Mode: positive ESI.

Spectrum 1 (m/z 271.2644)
{"ions": [[271.2632,1000,"C17H35O2+ (precursor)"],[57.0710,504,"C4H9+"],[103.0760,407,"C5H11O2+ loss of C12H24"],[71.0865,338,"C5H11+"],[69.0709,237,"C5H9+"],[117.0913,225,"C6H13O2+ loss of C11H22"],[85.1019,172,"C6H13+ loss of C11H22O2"],[83.0864,170,"C6H11+ loss of C11H24O2"],[55.0554,135,"C4H7+"],[97.1019,134,"C7H13+ loss of C10H22O2"],[95.0861,102,"C7H11+ loss of C10H24O2"],[81.0707,89,"C6H9+ loss of C11H26O2"],[131.1069,73,"C7H15O2+ loss of C10H20"],[97.0656,70,"C6H9O+ loss of C11H26O"],[135.1173,69,"C10H15+ loss of C7H20O2"],[107.0861,35,"C8H11+ loss of C9H24O2"],[121.1016,35,"C9H13+ loss of C8H22O2"],[109.1017,34,"C8H13+ loss of C9H22O2"],[111.1174,31,"C8H15+ loss of C9H20O2"],[59.0502,31,"C3H7O+"],[89.0606,29],[125.0966,27,"C8H13O+ loss of C9H22O"],[73.0656,27,"C4H9O+ loss of C13H26O"],[83.0498,24,"C5H7O+ loss of C12H28O"],[67.0551,24,"C5H7+"],[71.0499,23,"C4H7O+"],[123.1174,22,"C9H15+ loss of C8H20O2"],[163.1490,22],[111.0811,21,"C7H11O+ loss of C10H24O"]]}
Which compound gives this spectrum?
C17H35O2+; most likely C17H34O2 as [M+H]+. No structure assigned. Eluted at 34.8 min.
Ranked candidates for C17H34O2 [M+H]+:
- Methyl hexadecanoate, CCCCCCCCCCCCCCCC(=O)OC (38%)
- not listed (62%)

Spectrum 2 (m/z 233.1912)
{"ions": [[233.1900,1000,"C16H25O+ (precursor)"],[81.0707,303,"C6H9+ loss of C10H16O"],[109.1017,301,"C8H13+ loss of C8H12O"],[215.1796,298],[121.1016,295,"C9H13+ loss of C7H12O"],[95.0862,291,"C7H11+ loss of C9H14O"],[67.0552,272,"C5H7+ loss of C11H18O"],[133.1014,230,"C10H13+ loss of C6H12O"],[135.1170,229,"C10H15+ loss of C6H10O"],[107.0861,196,"C8H11+ loss of C8H14O"],[93.0706,194,"C7H9+ loss of C9H16O"],[147.1169,173,"C11H15+ loss of C5H10O"],[119.0859,159,"C9H11+ loss of C7H14O"],[151.1119,146,"C10H15O+ loss of C6H10"],[163.1117,144,"C11H15O+ loss of C5H10"],[123.1172,143,"C9H15+ loss of C7H10O"],[159.1169,141,"C12H15+ loss of C4H10O"],[191.1797,130,"C14H23+ loss of C2H2O"],[145.1014,123,"C11H13+ loss of C5H12O"],[149.1325,120,"C11H17+ loss of C5H8O"],[95.0499,116,"C6H7O+ loss of C10H18"],[83.0864,115,"C6H11+ loss of C10H14O"],[175.1482,111,"C13H19+ loss of C3H6O"],[105.0704,109,"C8H9+ loss of C8H16O"],[79.0551,103,"C6H7+ loss of C10H18O"],[173.1326,100,"C13H17+ loss of C3H8O"],[189.1638,99],[131.0858,98,"C10H11+ loss of C6H14O"],[107.0497,97,"C7H7O+ loss of C9H18"],[55.0553,95,"C4H7+ loss of C12H18O"],[91.0549,92,"C7H7+ loss of C9H18O"],[69.0708,89,"C5H9+ loss of C11H16O"],[123.0806,85,"C8H11O+ loss of C8H14"],[109.0654,74,"C7H9O+ loss of C9H16"],[149.0961,72,"C10H13O+ loss of C6H12"],[71.0501,70,"C4H7O+ loss of C12H18"]]}
Annotation?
Ion formula C16H25O+; adduct and structure open. Eluted at 34.8 min.

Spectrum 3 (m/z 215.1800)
{"ions": [[215.1796,1000,"C16H23+ (precursor)"],[173.1326,251,"C13H17+ loss of C3H6"],[133.1014,132,"C10H13+ loss of C6H10"],[159.1171,127,"C12H15+ loss of C4H8"],[131.0860,100,"C10H11+ loss of C6H12"],[145.1011,68,"C11H13+ loss of C5H10"],[119.0859,64,"C9H11+ loss of C7H12"],[121.1015,63,"C9H13+ loss of C7H10"],[95.0861,55,"C7H11+ loss of C9H12"],[91.0550,31,"C7H7+ loss of C9H16"],[81.0707,28,"C6H9+ loss of C10H14"],[117.0701,25,"C9H9+ loss of C7H14"],[107.0857,22,"C8H11+ loss of C8H12"],[147.1163,21],[135.1167,17,"C10H15+ loss of C6H8"],[176.9387,14],[105.0707,14,"C8H9+ loss of C8H14"],[143.9162,14],[69.8839,13],[92.9864,11]]}
Best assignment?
Ion formula C16H23+; adduct and structure open. Eluted at 34.7 min.

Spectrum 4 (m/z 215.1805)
{"ions": [[215.1796,1000,"C16H23+ (precursor)"],[173.1325,207,"C13H17+ loss of C3H6"],[159.1167,142],[133.1013,121,"C10H13+ loss of C6H10"],[131.0858,105,"C10H11+ loss of C6H12"],[145.1014,82,"C11H13+ loss of C5H10"],[119.0859,62,"C9H11+ loss of C7H12"],[187.1480,27],[95.0863,27,"C7H11+ loss of C9H12"],[117.0702,27,"C9H9+ loss of C7H14"],[105.0704,20,"C8H9+ loss of C8H14"],[147.1171,20,"C11H15+ loss of C5H8"],[91.0550,15,"C7H7+ loss of C9H16"],[57.0710,15,"C4H9+ loss of C12H14"],[179.0799,15],[107.0857,14,"C8H11+ loss of C8H12"],[74.0468,13],[131.9612,12],[132.1182,12],[79.0589,12],[74.0510,11]]}
Annotation?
Ion formula C16H23+; adduct and structure open. Eluted at 34.6 min.

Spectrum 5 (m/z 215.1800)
{"ions": [[215.1796,1000,"C16H23+ (precursor)"],[173.1330,192,"C13H17+ loss of C3H6"],[133.1014,102,"C10H13+ loss of C6H10"],[159.1170,80,"C12H15+ loss of C4H8"],[131.0862,69,"C10H11+ loss of C6H12"],[179.0807,64],[95.0864,64,"C7H11+ loss of C9H12"],[172.8490,61],[69.0496,61],[145.1016,60,"C11H13+ loss of C5H10"],[165.9072,55],[180.0863,48]]}
What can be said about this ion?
Ion formula C16H23+; adduct and structure open. Eluted at 34.9 min.

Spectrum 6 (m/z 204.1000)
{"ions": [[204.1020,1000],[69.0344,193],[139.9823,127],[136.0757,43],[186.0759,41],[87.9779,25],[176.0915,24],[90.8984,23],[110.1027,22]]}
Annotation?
Unassigned. Eluted at 34.8 min.

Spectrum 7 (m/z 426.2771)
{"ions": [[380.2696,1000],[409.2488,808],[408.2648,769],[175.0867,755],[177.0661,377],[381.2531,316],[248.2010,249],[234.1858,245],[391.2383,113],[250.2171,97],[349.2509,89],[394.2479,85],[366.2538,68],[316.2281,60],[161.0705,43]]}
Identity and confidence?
Not annotated. Eluted at 34.8 min.

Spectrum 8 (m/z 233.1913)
{"ions": [[233.1899,1000,"C16H25O+ (precursor)"],[95.0862,328,"C7H11+ loss of C9H14O"],[109.1017,298,"C8H13+ loss of C8H12O"],[81.0707,291,"C6H9+ loss of C10H16O"],[215.1795,280],[121.1015,280,"C9H13+ loss of C7H12O"],[67.0552,239,"C5H7+ loss of C11H18O"],[135.1170,236,"C10H15+ loss of C6H10O"],[133.1013,215,"C10H13+ loss of C6H12O"],[93.0706,197,"C7H9+ loss of C9H16O"],[107.0860,184,"C8H11+ loss of C8H14O"],[147.1168,174,"C11H15+ loss of C5H10O"],[119.0858,156,"C9H11+ loss of C7H14O"],[159.1169,134,"C12H15+ loss of C4H10O"],[151.1118,127,"C10H15O+ loss of C6H10"],[123.1171,125,"C9H15+ loss of C7H10O"],[163.1117,124,"C11H15O+ loss of C5H10"],[95.0498,122,"C6H7O+ loss of C10H18"],[145.1012,121,"C11H13+ loss of C5H12O"],[83.0863,116,"C6H11+ loss of C10H14O"],[191.1796,115,"C14H23+ loss of C2H2O"],[175.1481,115],[189.1639,111,"C14H21+ loss of C2H4O"],[149.1324,111,"C11H17+ loss of C5H8O"],[79.0551,110,"C6H7+ loss of C10H18O"],[131.0857,110,"C10H11+ loss of C6H14O"],[173.1324,108],[105.0704,106,"C8H9+ loss of C8H16O"],[107.0498,96,"C7H7O+ loss of C9H18"],[137.0962,94,"C9H13O+ loss of C7H12"],[91.0549,93,"C7H7+ loss of C9H18O"],[69.0708,92,"C5H9+ loss of C11H16O"],[55.0552,91,"C4H7+ loss of C12H18O"],[123.0807,78,"C8H11O+ loss of C8H14"],[71.0501,77,"C4H7O+ loss of C12H18"],[205.1953,76,"C15H25+ loss of CO"]]}
Annotation?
Ion formula C16H25O+; adduct and structure open. Eluted at 34.7 min.

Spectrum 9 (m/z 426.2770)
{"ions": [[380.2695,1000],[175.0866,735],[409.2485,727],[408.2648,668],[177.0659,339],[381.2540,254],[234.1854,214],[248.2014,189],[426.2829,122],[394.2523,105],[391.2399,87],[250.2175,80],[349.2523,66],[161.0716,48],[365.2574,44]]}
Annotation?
No confident match or formula. Eluted at 34.8 min.

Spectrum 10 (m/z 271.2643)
{"ions": [[271.2632,1000,"C17H35O2+ (precursor)"],[57.0710,480,"C4H9+"],[103.0760,305,"C5H11O2+ loss of C12H24"],[71.0865,265,"C5H11+"],[117.0914,208,"C6H13O2+ loss of C11H22"],[69.0708,196,"C5H9+"],[83.0863,148,"C6H11+ loss of C11H24O2"],[85.1021,141,"C6H13+ loss of C11H22O2"],[97.1019,121,"C7H13+ loss of C10H22O2"],[95.0863,104,"C7H11+ loss of C10H24O2"],[55.0554,102,"C4H7+"],[135.1170,66,"C10H15+ loss of C7H20O2"],[81.0706,65,"C6H9+ loss of C11H26O2"],[111.0807,61,"C7H11O+ loss of C10H24O"],[131.1069,55,"C7H15O2+ loss of C10H20"],[97.0655,53,"C6H9O+ loss of C11H26O"],[121.1016,48,"C9H13+ loss of C8H22O2"],[107.0860,31,"C8H11+ loss of C9H24O2"],[139.1122,30,"C9H15O+ loss of C8H20O"],[125.0966,30,"C8H13O+ loss of C9H22O"],[67.0551,27,"C5H7+"],[73.0656,26,"C4H9O+ loss of C13H26O"],[89.0605,25],[109.1019,25,"C8H13+ loss of C9H22O2"],[71.0500,21,"C4H7O+"],[93.0708,21,"C7H9+ loss of C10H26O2"]]}
What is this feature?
C17H35O2+; most likely C17H34O2 as [M+H]+. No structure assigned. Class: Fatty Acyls. Eluted at 34.6 min.
Ranked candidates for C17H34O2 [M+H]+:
- Methyl hexadecanoate, CCCCCCCCCCCCCCCC(=O)OC (38%)
- not listed (62%)

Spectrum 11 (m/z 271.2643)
{"ions": [[271.2631,1000,"C17H35O2+ (precursor)"],[57.0710,546,"C4H9+"],[103.0759,391,"C5H11O2+ loss of C12H24"],[71.0864,247,"C5H11+"],[117.0915,215,"C6H13O2+ loss of C11H22"],[69.0709,189,"C5H9+"],[83.0862,172,"C6H11+ loss of C11H24O2"],[85.1021,158,"C6H13+ loss of C11H22O2"],[55.0554,113,"C4H7+"],[97.1016,106,"C7H13+ loss of C10H22O2"],[81.0706,65,"C6H9+ loss of C11H26O2"],[95.0861,65,"C7H11+ loss of C10H24O2"],[121.1015,62,"C9H13+ loss of C8H22O2"],[89.0603,61],[109.1018,61,"C8H13+ loss of C9H22O2"],[135.1168,56,"C10H15+ loss of C7H20O2"],[131.1066,55,"C7H15O2+ loss of C10H20"],[111.0810,55,"C7H11O+ loss of C10H24O"],[115.0757,51,"C6H11O2+ loss of C11H24"],[97.0654,47,"C6H9O+ loss of C11H26O"],[125.0964,31,"C8H13O+ loss of C9H22O"],[73.0656,31,"C4H9O+ loss of C13H26O"],[59.0500,31,"C3H7O+"],[93.0704,26,"C7H9+ loss of C10H26O2"],[149.1330,24,"C11H17+ loss of C6H18O2"],[107.0859,24,"C8H11+ loss of C9H24O2"]]}
Which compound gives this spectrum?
C17H35O2+; most likely C17H34O2 as [M+H]+. No structure assigned. Class: Fatty Acyls. Eluted at 34.7 min.
Ranked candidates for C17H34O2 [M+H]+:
- Methyl hexadecanoate, CCCCCCCCCCCCCCCC(=O)OC (38%)
- not listed (62%)

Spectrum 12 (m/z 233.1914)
{"ions": [[233.1901,1000,"C16H25O+ (precursor)"],[95.0862,313,"C7H11+ loss of C9H14O"],[109.1017,303,"C8H13+ loss of C8H12O"],[81.0707,301,"C6H9+ loss of C10H16O"],[121.1016,295,"C9H13+ loss of C7H12O"],[215.1796,294],[135.1170,238,"C10H15+ loss of C6H10O"],[133.1014,233,"C10H13+ loss of C6H12O"],[67.0552,229,"C5H7+ loss of C11H18O"],[93.0706,202,"C7H9+ loss of C9H16O"],[107.0861,184,"C8H11+ loss of C8H14O"],[119.0859,170,"C9H11+ loss of C7H14O"],[147.1170,170,"C11H15+ loss of C5H10O"],[163.1118,148,"C11H15O+ loss of C5H10"],[123.1172,140,"C9H15+ loss of C7H10O"],[191.1795,127],[159.1170,124,"C12H15+ loss of C4H10O"],[151.1118,122,"C10H15O+ loss of C6H10"],[95.0499,120,"C6H7O+ loss of C10H18"],[105.0705,119,"C8H9+ loss of C8H16O"],[149.1327,119,"C11H17+ loss of C5H8O"],[189.1638,118],[83.0864,114,"C6H11+ loss of C10H14O"],[131.0857,111,"C10H11+ loss of C6H14O"],[79.0551,107,"C6H7+ loss of C10H18O"],[145.1012,106,"C11H13+ loss of C5H12O"],[175.1482,104,"C13H19+ loss of C3H6O"],[91.0549,99,"C7H7+ loss of C9H18O"],[173.1328,99,"C13H17+ loss of C3H8O"],[149.0961,97,"C10H13O+ loss of C6H12"],[55.0553,86,"C4H7+ loss of C12H18O"],[69.0708,86,"C5H9+ loss of C11H16O"],[137.0963,81,"C9H13O+ loss of C7H12"],[205.1952,78],[107.0496,77,"C7H7O+ loss of C9H18"],[123.0808,74,"C8H11O+ loss of C8H14"]]}
Which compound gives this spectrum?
Ion formula C16H25O+; adduct and structure open. Eluted at 34.6 min.

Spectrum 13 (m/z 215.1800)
{"ions": [[215.1796,1000,"C16H23+ (precursor)"],[173.1329,186,"C13H17+ loss of C3H6"],[159.1171,154,"C12H15+ loss of C4H8"],[145.1022,73,"C11H13+ loss of C5H10"],[131.0858,62,"C10H11+ loss of C6H12"],[179.0822,38],[133.1016,35,"C10H13+ loss of C6H10"],[82.9742,32],[110.1237,32]]}
What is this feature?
Ion formula C16H23+; adduct and structure open. Eluted at 34.8 min.

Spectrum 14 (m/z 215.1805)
{"ions": [[215.1796,1000,"C16H23+ (precursor)"],[173.1325,240,"C13H17+ loss of C3H6"],[159.1169,145,"C12H15+ loss of C4H8"],[133.1010,132,"C10H13+ loss of C6H10"],[131.0859,91,"C10H11+ loss of C6H12"],[145.1015,85,"C11H13+ loss of C5H10"],[119.0856,59,"C9H11+ loss of C7H12"],[187.1493,47,"C14H19+ loss of C2H4"],[117.0703,30,"C9H9+ loss of C7H14"],[95.0862,29,"C7H11+ loss of C9H12"],[121.1018,28,"C9H13+ loss of C7H10"],[81.0707,26,"C6H9+ loss of C10H14"],[91.0551,23,"C7H7+ loss of C9H16"],[79.0550,21,"C6H7+ loss of C10H16"],[93.0706,20,"C7H9+ loss of C9H14"],[107.0863,20,"C8H11+ loss of C8H12"],[105.0705,18,"C8H9+ loss of C8H14"],[147.1170,17,"C11H15+ loss of C5H8"],[57.0707,14,"C4H9+ loss of C12H14"]]}
Identity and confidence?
Ion formula C16H23+; adduct and structure open. Eluted at 34.6 min.

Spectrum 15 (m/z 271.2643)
{"ions": [[271.2632,1000,"C17H35O2+ (precursor)"],[57.0710,488,"C4H9+"],[103.0760,358,"C5H11O2+ loss of C12H24"],[71.0865,269,"C5H11+"],[117.0914,202,"C6H13O2+ loss of C11H22"],[69.0708,197,"C5H9+"],[83.0863,172,"C6H11+ loss of C11H24O2"],[85.1020,172,"C6H13+ loss of C11H22O2"],[55.0552,114,"C4H7+"],[97.1019,113,"C7H13+ loss of C10H22O2"],[89.0604,80],[131.1070,78,"C7H15O2+ loss of C10H20"],[95.0862,74,"C7H11+ loss of C10H24O2"],[97.0656,68,"C6H9O+ loss of C11H26O"],[81.0708,64,"C6H9+ loss of C11H26O2"],[111.0809,61,"C7H11O+ loss of C10H24O"],[149.1327,51,"C11H17+ loss of C6H18O2"],[121.1013,32,"C9H13+ loss of C8H22O2"],[73.0657,27,"C4H9O+ loss of C13H26O"],[107.0861,27,"C8H11+ loss of C9H24O2"],[125.0962,26,"C8H13O+ loss of C9H22O"],[111.1169,26,"C8H15+ loss of C9H20O2"],[135.1169,24,"C10H15+ loss of C7H20O2"],[139.1119,22,"C9H15O+ loss of C8H20O"],[93.0705,21,"C7H9+ loss of C10H26O2"],[59.0501,21,"C3H7O+"],[109.1016,20,"C8H13+ loss of C9H22O2"]]}
What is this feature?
C17H35O2+; most likely C17H34O2 as [M+H]+. No structure assigned. Class: Fatty Acyls. Eluted at 34.8 min.
Ranked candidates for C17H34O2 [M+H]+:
- Methyl hexadecanoate, CCCCCCCCCCCCCCCC(=O)OC (38%)
- not listed (62%)

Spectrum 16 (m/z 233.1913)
{"ions": [[233.1900,1000,"C16H25O+ (precursor)"],[95.0862,305,"C7H11+ loss of C9H14O"],[215.1795,301],[81.0707,286,"C6H9+ loss of C10H16O"],[109.1017,281,"C8H13+ loss of C8H12O"],[121.1015,259,"C9H13+ loss of C7H12O"],[133.1014,226,"C10H13+ loss of C6H12O"],[67.0552,226,"C5H7+ loss of C11H18O"],[135.1170,222,"C10H15+ loss of C6H10O"],[93.0705,176,"C7H9+ loss of C9H16O"],[107.0861,174,"C8H11+ loss of C8H14O"],[147.1169,173,"C11H15+ loss of C5H10O"],[119.0859,162,"C9H11+ loss of C7H14O"],[95.0498,138,"C6H7O+ loss of C10H18"],[123.1171,136,"C9H15+ loss of C7H10O"],[191.1795,125],[151.1118,121,"C10H15O+ loss of C6H10"],[149.1325,119,"C11H17+ loss of C5H8O"],[159.1169,116,"C12H15+ loss of C4H10O"],[189.1637,111],[131.0857,110,"C10H11+ loss of C6H14O"],[175.1484,110,"C13H19+ loss of C3H6O"],[163.1117,109],[105.0704,108,"C8H9+ loss of C8H16O"],[83.0863,108,"C6H11+ loss of C10H14O"],[173.1326,107,"C13H17+ loss of C3H8O"],[79.0550,107,"C6H7+ loss of C10H18O"],[145.1012,103,"C11H13+ loss of C5H12O"],[91.0549,90,"C7H7+ loss of C9H18O"],[69.0709,89,"C5H9+ loss of C11H16O"],[55.0553,89,"C4H7+ loss of C12H18O"],[107.0496,81,"C7H7O+ loss of C9H18"],[137.0962,77,"C9H13O+ loss of C7H12"],[123.0807,77,"C8H11O+ loss of C8H14"],[205.1952,75],[149.0962,74,"C10H13O+ loss of C6H12"]]}
Annotation?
Ion formula C16H25O+; adduct and structure open. Eluted at 34.7 min.

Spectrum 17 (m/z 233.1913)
{"ions": [[233.1899,1000,"C16H25O+ (precursor)"],[95.0862,319,"C7H11+ loss of C9H14O"],[81.0707,307,"C6H9+ loss of C10H16O"],[109.1017,295,"C8H13+ loss of C8H12O"],[121.1015,292,"C9H13+ loss of C7H12O"],[215.1794,290],[135.1170,248,"C10H15+ loss of C6H10O"],[67.0552,244,"C5H7+ loss of C11H18O"],[133.1013,212,"C10H13+ loss of C6H12O"],[147.1169,180,"C11H15+ loss of C5H10O"],[93.0706,179,"C7H9+ loss of C9H16O"],[107.0860,160,"C8H11+ loss of C8H14O"],[163.1118,142,"C11H15O+ loss of C5H10"],[119.0858,140,"C9H11+ loss of C7H14O"],[123.1171,137,"C9H15+ loss of C7H10O"],[159.1169,134,"C12H15+ loss of C4H10O"],[95.0498,132,"C6H7O+ loss of C10H18"],[191.1794,129],[83.0863,122,"C6H11+ loss of C10H14O"],[105.0704,122,"C8H9+ loss of C8H16O"],[173.1327,118,"C13H17+ loss of C3H8O"],[151.1118,117,"C10H15O+ loss of C6H10"],[149.1325,116,"C11H17+ loss of C5H8O"],[175.1483,110,"C13H19+ loss of C3H6O"],[145.1014,99,"C11H13+ loss of C5H12O"],[131.0856,98,"C10H11+ loss of C6H14O"],[55.0553,94,"C4H7+ loss of C12H18O"],[69.0708,94,"C5H9+ loss of C11H16O"],[189.1638,93],[91.0549,93,"C7H7+ loss of C9H18O"],[79.0551,91,"C6H7+ loss of C10H18O"],[107.0497,90,"C7H7O+ loss of C9H18"],[123.0808,82,"C8H11O+ loss of C8H14"],[149.0962,80,"C10H13O+ loss of C6H12"],[137.0962,80,"C9H13O+ loss of C7H12"],[205.1951,73]]}
What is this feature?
Ion formula C16H25O+; adduct and structure open. Eluted at 34.7 min.

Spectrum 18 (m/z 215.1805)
{"ions": [[215.1795,1000,"C16H23+ (precursor)"],[173.1328,218,"C13H17+ loss of C3H6"],[159.1169,166,"C12H15+ loss of C4H8"],[133.1011,127,"C10H13+ loss of C6H10"],[131.0857,98,"C10H11+ loss of C6H12"],[145.1011,87,"C11H13+ loss of C5H10"],[119.0859,66,"C9H11+ loss of C7H12"],[95.0860,35,"C7H11+ loss of C9H12"],[187.1486,27,"C14H19+ loss of C2H4"],[117.0706,27,"C9H9+ loss of C7H14"],[147.1161,23],[121.1011,22,"C9H13+ loss of C7H10"],[179.0807,21],[107.0860,19,"C8H11+ loss of C8H12"],[81.0711,19,"C6H9+ loss of C10H14"],[84.9601,18],[136.1416,17],[105.0532,13]]}
Annotation?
Ion formula C16H23+; adduct and structure open. Eluted at 34.7 min.

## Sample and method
Sample origin: Streptomyces coelicolor
Instrument: Diones UltiMate 3000
Preparation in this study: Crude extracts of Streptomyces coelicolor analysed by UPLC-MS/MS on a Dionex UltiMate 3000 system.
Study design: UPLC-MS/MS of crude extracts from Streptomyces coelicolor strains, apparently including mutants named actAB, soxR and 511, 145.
Title: Streptomyces data August 2019
Accession: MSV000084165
